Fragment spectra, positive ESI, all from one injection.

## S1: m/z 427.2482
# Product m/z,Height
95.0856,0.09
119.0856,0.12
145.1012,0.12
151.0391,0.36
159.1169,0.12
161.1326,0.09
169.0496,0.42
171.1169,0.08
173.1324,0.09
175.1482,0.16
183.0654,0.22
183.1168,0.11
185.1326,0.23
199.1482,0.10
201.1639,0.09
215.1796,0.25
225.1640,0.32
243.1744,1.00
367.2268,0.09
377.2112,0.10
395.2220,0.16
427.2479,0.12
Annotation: The ion is C26H35O5+. Elutes at 405 s.

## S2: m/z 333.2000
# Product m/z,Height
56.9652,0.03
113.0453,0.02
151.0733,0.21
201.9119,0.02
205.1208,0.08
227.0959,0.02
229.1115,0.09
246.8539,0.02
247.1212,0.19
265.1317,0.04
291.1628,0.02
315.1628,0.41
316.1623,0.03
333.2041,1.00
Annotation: No confident match or formula. Elutes at 406 s.

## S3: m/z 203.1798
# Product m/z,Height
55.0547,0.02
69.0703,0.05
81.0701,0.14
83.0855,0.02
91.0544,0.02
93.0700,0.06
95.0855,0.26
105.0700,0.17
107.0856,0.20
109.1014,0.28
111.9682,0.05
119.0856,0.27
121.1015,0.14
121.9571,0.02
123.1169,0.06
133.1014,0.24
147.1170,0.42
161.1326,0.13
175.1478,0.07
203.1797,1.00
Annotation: The ion is C15H23+. Elutes at 407 s.

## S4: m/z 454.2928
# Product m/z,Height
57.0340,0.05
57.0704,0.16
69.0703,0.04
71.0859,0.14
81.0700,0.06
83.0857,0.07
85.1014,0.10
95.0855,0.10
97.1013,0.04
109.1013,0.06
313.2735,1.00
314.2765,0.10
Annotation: [M+H]+ of LPE 16:0, C21H44NO7P (rule-based lipid annotation). Branching and the place of the chain on the backbone are not determined. Elutes at 410 s.

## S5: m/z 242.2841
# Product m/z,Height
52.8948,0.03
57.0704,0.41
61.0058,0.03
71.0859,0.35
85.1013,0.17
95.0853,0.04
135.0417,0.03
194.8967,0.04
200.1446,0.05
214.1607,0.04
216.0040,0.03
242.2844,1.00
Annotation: The ion is C16H36N+. Class: Organonitrogen compounds. Elutes at 412 s.

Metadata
Sample origin: Escherichia coli
Instrument: Q Exactive
Preparation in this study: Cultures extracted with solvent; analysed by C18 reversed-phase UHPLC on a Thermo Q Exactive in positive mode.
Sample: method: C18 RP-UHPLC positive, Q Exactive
Title: cheese cultures - Jan 2018
